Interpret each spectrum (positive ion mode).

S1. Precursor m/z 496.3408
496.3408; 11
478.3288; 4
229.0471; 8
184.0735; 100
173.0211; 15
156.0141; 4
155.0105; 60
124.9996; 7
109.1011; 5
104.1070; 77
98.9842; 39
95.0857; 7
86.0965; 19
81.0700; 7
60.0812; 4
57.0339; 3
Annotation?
LPC 16:0, C24H50NO7P, [M+H]+; lysophosphatidylcholine by its class-specific fragments. The spectrum gives chain length, not branching or attachment site. RT = 423 s.
Assigned peaks: 60.0812 = C3H10N+; 81.0700 = C6H9+; 86.0965 = C5H12N+; 95.0857 = C7H11+; 98.9842 = H4O4P+; 104.1070 = C5H14NO+; 109.1011 = C8H13+; 124.9996 = C2H6O4P+; 155.0105 = C3H8O5P+; 173.0211 = C3H10O6P+; 184.0735 = C5H15NO4P+; 229.0471 = C6H14O7P+; 478.3288 = C24H49NO6P+; 496.3408 = C24H51NO7P+ precursor

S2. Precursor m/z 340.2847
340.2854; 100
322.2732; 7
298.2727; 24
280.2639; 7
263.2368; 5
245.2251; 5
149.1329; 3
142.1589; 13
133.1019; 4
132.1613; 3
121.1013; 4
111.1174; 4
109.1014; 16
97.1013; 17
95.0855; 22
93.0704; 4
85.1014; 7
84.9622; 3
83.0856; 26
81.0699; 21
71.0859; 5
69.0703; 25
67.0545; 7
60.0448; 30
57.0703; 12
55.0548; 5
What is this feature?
Ion formula C20H38NO3+; adduct and structure open. RT = 431 s.
Assigned peaks: 55.0548 = C4H7+; 57.0703 = C4H9+; 60.0448 = C2H6NO+; 67.0545 = C5H7+; 69.0703 = C5H9+; 71.0859 = C5H11+; 81.0699 = C6H9+; 83.0856 = C6H11+; 85.1014 = C6H13+; 93.0704 = C7H9+; 95.0855 = C7H11+; 97.1013 = C7H13+; 109.1014 = C8H13+; 111.1174 = C8H15+; 121.1013 = C9H13+; 133.1019 = C10H13+; 142.1589 = C9H20N+; 149.1329 = C11H17+; 263.2368 = C18H31O+; 280.2639 = C18H34NO+; 322.2732 = C20H36NO2+; 340.2854 = C20H38NO3+ precursor

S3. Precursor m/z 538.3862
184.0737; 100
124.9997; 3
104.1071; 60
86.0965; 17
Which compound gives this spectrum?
[M+H]+ of LPC 19:0, C27H56NO7P (rule-based lipid annotation). RT = 423 s.
Assigned peaks: 86.0965 = C5H12N+; 104.1071 = C5H14NO+; 184.0737 = C5H15NO4P+

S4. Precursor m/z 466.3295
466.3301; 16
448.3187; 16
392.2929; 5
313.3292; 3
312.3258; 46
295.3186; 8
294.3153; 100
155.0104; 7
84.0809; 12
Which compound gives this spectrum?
Ion C23H49NO6P+, likely [M+H]+ of C23H48NO6P; structure open. RT = 417 s.
Assigned peaks: 84.0809 = C5H10N+; 155.0104 = C3H8O5P+; 294.3153 = C20H40N+; 312.3258 = C20H42NO+; 392.2929 = C20H43NO4P+; 448.3187 = C23H47NO5P+; 466.3301 = C23H49NO6P+ precursor

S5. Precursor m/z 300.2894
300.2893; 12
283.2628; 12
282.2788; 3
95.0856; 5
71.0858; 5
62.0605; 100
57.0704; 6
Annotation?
[M+H]+, C18H37NO2, CCCCCCCCCCCCCCCC(=O)NCCO, Palmitoylethanolamide [level 2] Shorthand NAE 16:0. Chain, branch and double-bond positions are not determined. RT = 433 s.
Assigned peaks: 57.0704 = C4H9+; 62.0605 = C2H8NO+; 71.0858 = C5H11+; 95.0856 = C7H11+; 282.2788 = C18H36NO+; 283.2628 = C18H35O2+; 300.2893 = C18H38NO2+ precursor

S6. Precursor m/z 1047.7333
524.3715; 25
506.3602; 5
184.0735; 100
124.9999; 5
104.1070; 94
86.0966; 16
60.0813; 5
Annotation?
Ion formula C52H109N2O14P2+; adduct and structure open. RT = 409 s.
Assigned peaks: 60.0813 = C3H10N+; 86.0966 = C5H12N+; 104.1070 = C5H14NO+; 124.9999 = C2H6O4P+; 184.0735 = C5H15NO4P+; 506.3602 = C26H53NO6P+

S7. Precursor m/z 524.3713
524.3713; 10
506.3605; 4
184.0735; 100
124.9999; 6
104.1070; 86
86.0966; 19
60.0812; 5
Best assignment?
LPC 18:0, C26H54NO7P, [M+H]+; lysophosphatidylcholine by its class-specific fragments. RT = 433 s.
Assigned peaks: 60.0812 = C3H10N+; 86.0966 = C5H12N+; 104.1070 = C5H14NO+; 124.9999 = C2H6O4P+; 184.0735 = C5H15NO4P+; 506.3605 = C26H53NO6P+; 524.3713 = C26H55NO7P+ precursor

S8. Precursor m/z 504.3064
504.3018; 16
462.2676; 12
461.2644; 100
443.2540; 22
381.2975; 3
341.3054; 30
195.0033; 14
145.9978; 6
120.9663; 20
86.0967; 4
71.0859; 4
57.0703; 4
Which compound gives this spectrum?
LPE 18:0, C23H48NO7P, [M+Na]+ (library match). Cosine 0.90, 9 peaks. RT = 405 s.
Assigned peaks: 145.9978 = C2H6NNaO3P+; 195.0033 = C3H9NaO6P+; 341.3054 = C21H41O3+; 381.2975 = C21H42NaO4+; 443.2540 = C21H41NaO6P+; 461.2644 = C21H43NaO7P+; 504.3018 = C23H48NNaO7P+ precursor

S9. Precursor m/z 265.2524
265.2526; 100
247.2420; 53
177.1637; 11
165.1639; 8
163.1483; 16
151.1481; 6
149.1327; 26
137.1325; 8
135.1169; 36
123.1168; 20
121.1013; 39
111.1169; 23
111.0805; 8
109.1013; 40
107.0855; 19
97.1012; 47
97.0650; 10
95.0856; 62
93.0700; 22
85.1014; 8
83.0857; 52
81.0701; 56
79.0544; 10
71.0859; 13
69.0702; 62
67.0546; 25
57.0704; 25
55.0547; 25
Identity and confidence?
Ion formula C18H33O+; adduct and structure open. RT = 415 s.
Assigned peaks: 55.0547 = C4H7+; 57.0704 = C4H9+; 67.0546 = C5H7+; 69.0702 = C5H9+; 71.0859 = C5H11+; 79.0544 = C6H7+; 81.0701 = C6H9+; 83.0857 = C6H11+; 85.1014 = C6H13+; 93.0700 = C7H9+; 95.0856 = C7H11+; 97.0650 = C6H9O+; 97.1012 = C7H13+; 107.0855 = C8H11+; 109.1013 = C8H13+; 111.0805 = C7H11O+; 111.1169 = C8H15+; 121.1013 = C9H13+; 123.1168 = C9H15+; 135.1169 = C10H15+; 137.1325 = C10H17+; 149.1327 = C11H17+; 151.1481 = C11H19+; 163.1483 = C12H19+; 165.1639 = C12H21+; 177.1637 = C13H21+; 247.2420 = C18H31+; 265.2526 = C18H33O+ precursor

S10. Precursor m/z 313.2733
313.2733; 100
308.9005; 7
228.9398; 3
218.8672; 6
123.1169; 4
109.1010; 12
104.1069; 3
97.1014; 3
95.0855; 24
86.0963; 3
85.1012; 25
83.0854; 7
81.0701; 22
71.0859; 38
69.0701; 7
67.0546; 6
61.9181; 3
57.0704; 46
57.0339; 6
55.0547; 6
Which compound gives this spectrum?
Ion formula C19H37O3+; adduct and structure open. Class: Glycerolipids. RT = 428 s.
Assigned peaks: 55.0547 = C4H7+; 57.0339 = C3H5O+; 57.0704 = C4H9+; 67.0546 = C5H7+; 69.0701 = C5H9+; 71.0859 = C5H11+; 81.0701 = C6H9+; 83.0854 = C6H11+; 85.1012 = C6H13+; 95.0855 = C7H11+; 97.1014 = C7H13+; 109.1010 = C8H13+; 123.1169 = C9H15+; 313.2733 = C19H37O3+ precursor

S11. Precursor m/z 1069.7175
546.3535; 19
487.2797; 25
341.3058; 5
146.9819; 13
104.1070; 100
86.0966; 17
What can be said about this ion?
Ion formula C52H108N2NaO14P2+; adduct and structure open. RT = 408 s.
Assigned peaks: 86.0966 = C5H12N+; 104.1070 = C5H14NO+; 146.9819 = C2H5NaO4P+

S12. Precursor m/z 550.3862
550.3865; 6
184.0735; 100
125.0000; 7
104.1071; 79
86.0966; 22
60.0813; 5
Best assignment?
[M+H]+ of LPC 20:1, C28H56NO7P (rule-based lipid annotation). The chain is known only by its carbons and double bonds. RT = 416 s.
Assigned peaks: 60.0813 = C3H10N+; 86.0966 = C5H12N+; 104.1071 = C5H14NO+; 125.0000 = C2H6O4P+; 184.0735 = C5H15NO4P+; 550.3865 = C28H57NO7P+ precursor

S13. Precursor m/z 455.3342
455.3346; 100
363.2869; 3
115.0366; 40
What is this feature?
Ion formula C24H48NaO6+; adduct and structure open. RT = 417 s.
Assigned peaks: 115.0366 = C3H8NaO3+; 363.2869 = C21H40NaO3+; 455.3346 = C24H48NaO6+ precursor

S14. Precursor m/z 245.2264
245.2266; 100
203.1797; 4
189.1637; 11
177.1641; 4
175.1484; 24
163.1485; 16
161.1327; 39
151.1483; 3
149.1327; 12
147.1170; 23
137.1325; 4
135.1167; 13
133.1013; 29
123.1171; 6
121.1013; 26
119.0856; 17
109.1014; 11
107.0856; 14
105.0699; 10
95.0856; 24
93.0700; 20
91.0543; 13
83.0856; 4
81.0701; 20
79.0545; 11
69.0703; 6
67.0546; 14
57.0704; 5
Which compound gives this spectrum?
Ion formula C18H29+; adduct and structure open. Possibly formed in the source. RT = 436 s.
Assigned peaks: 57.0704 = C4H9+; 67.0546 = C5H7+; 69.0703 = C5H9+; 79.0545 = C6H7+; 81.0701 = C6H9+; 83.0856 = C6H11+; 91.0543 = C7H7+; 93.0700 = C7H9+; 95.0856 = C7H11+; 105.0699 = C8H9+; 107.0856 = C8H11+; 109.1014 = C8H13+; 119.0856 = C9H11+; 121.1013 = C9H13+; 123.1171 = C9H15+; 133.1013 = C10H13+; 135.1167 = C10H15+; 137.1325 = C10H17+; 147.1170 = C11H15+; 149.1327 = C11H17+; 151.1483 = C11H19+; 161.1327 = C12H17+; 163.1485 = C12H19+; 175.1484 = C13H19+; 177.1641 = C13H21+; 189.1637 = C14H21+; 203.1797 = C15H23+; 245.2266 = C18H29+ precursor

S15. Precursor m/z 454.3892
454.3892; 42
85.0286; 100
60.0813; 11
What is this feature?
Ion formula C27H52NO4+; adduct and structure open. RT = 437 s.
Assigned peaks: 60.0813 = C3H10N+; 85.0286 = C4H5O2+; 454.3892 = C27H52NO4+ precursor

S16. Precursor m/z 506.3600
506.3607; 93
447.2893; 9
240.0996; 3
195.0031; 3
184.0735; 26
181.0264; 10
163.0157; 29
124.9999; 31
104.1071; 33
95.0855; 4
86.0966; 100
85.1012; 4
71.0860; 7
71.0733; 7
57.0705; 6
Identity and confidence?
Ion formula C26H53NO6P+; adduct and structure open. Class: Glycerophospholipids. RT = 409 s.
Assigned peaks: 57.0705 = C4H9+; 71.0860 = C5H11+; 86.0966 = C5H12N+; 95.0855 = C7H11+; 104.1071 = C5H14NO+; 124.9999 = C2H6O4P+; 163.0157 = C5H8O4P+; 181.0264 = C5H10O5P+; 184.0735 = C5H15NO4P+; 447.2893 = C23H44O6P+; 506.3607 = C26H53NO6P+ precursor

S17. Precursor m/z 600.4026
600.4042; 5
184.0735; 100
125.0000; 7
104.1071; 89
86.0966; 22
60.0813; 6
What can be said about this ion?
Level 3: LPC 24:4 | C32H58NO7P | [M+H]+. RT = 420 s.
Assigned peaks: 60.0813 = C3H10N+; 86.0966 = C5H12N+; 104.1071 = C5H14NO+; 125.0000 = C2H6O4P+; 184.0735 = C5H15NO4P+; 600.4042 = C32H59NO7P+ precursor

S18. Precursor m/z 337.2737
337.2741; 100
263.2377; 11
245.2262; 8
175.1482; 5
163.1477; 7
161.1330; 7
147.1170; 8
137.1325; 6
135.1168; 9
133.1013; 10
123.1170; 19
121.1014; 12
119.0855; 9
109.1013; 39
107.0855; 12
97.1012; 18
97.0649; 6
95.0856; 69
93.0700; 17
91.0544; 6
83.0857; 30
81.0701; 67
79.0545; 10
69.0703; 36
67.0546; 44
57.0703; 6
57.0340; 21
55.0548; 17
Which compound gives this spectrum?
Ion formula C21H37O3+; adduct and structure open. RT = 435 s.
Assigned peaks: 55.0548 = C4H7+; 57.0340 = C3H5O+; 57.0703 = C4H9+; 67.0546 = C5H7+; 69.0703 = C5H9+; 79.0545 = C6H7+; 81.0701 = C6H9+; 83.0857 = C6H11+; 91.0544 = C7H7+; 93.0700 = C7H9+; 95.0856 = C7H11+; 97.0649 = C6H9O+; 97.1012 = C7H13+; 107.0855 = C8H11+; 109.1013 = C8H13+; 119.0855 = C9H11+; 121.1014 = C9H13+; 123.1170 = C9H15+; 133.1013 = C10H13+; 135.1168 = C10H15+; 137.1325 = C10H17+; 147.1170 = C11H15+; 161.1330 = C12H17+; 163.1477 = C12H19+; 175.1482 = C13H19+; 245.2262 = C18H29+; 263.2377 = C18H31O+; 337.2741 = C21H37O3+ precursor

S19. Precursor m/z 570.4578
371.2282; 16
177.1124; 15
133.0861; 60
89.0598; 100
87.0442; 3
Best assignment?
Ion C29H64NO9+, likely [M+NH4]+ of C29H60O9; structure open. RT = 439 s.
Candidates for C29H60O9 [M+NH4]+, with the chance of each: CCCCCCCCCCCC(C)OCCOCCOCCOCCOCCOCCOCCOCCO: 0.26; CCCCCCCCCCCCCOCCOCCOCCOCCOCCOCCOCCOCCO: 0.14; CCCCCCCCCCC(CC)OCCOCCOCCOCCOCCOCCOCCOCCO (in silico): 0.04; CCCCCCC(CCCCCC)OCCOCCOCCOCCOCCOCCOCCOCCO (in silico): 0.03; something else: 0.53
Assigned peaks: 89.0598 = C4H9O2+; 133.0861 = C6H13O3+; 177.1124 = C8H17O4+; 371.2282 = C16H35O9+

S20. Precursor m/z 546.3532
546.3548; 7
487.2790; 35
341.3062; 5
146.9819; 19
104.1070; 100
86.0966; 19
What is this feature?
[M+Na]+ of LPC 18:0, C26H54NO7P; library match, given at the level the spectrum supports. Branching and the place of the chain on the backbone are not determined. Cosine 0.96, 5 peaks. RT = 433 s.
Assigned peaks: 86.0966 = C5H12N+; 104.1070 = C5H14NO+; 146.9819 = C2H5NaO4P+; 341.3062 = C21H41O3+; 487.2790 = C23H45NaO7P+; 546.3548 = C26H54NNaO7P+ precursor

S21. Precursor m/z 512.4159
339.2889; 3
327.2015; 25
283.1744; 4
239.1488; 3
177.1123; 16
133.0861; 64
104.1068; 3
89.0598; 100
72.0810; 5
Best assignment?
Ion C26H58NO8+, likely [M+NH4]+ of C26H54O8; structure open. Class: Organooxygen compounds. RT = 417 s.
Candidates for C26H54O8 [M+NH4]+, with the chance of each: Dodecylheptaglycol, CCCCCCCCCCCCOCCOCCOCCOCCOCCOCCOCCO: 0.30; CCCCCCCCCCC(C)OCCOCCOCCOCCOCCOCCOCCO (in silico): 0.05; something else: 0.65
Assigned peaks: 89.0598 = C4H9O2+; 133.0861 = C6H13O3+; 177.1123 = C8H17O4+; 327.2015 = C14H31O8+

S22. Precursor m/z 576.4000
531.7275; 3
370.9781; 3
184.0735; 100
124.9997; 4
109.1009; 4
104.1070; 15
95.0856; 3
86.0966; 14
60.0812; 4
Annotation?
Fragments are those of a lysophosphatidylcholine. Mass fits LPC 22:2, C30H58NO7P, as [M+H]+. RT = 425 s.
Assigned peaks: 60.0812 = C3H10N+; 86.0966 = C5H12N+; 104.1070 = C5H14NO+; 184.0735 = C5H15NO4P+

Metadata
Species: Mus musculus
Mass spectrometer: Q Exactive
Method: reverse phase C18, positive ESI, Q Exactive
Extract: methanol-water (1:1)
Study: ABX 3D Mouse Plates 1-16
Repository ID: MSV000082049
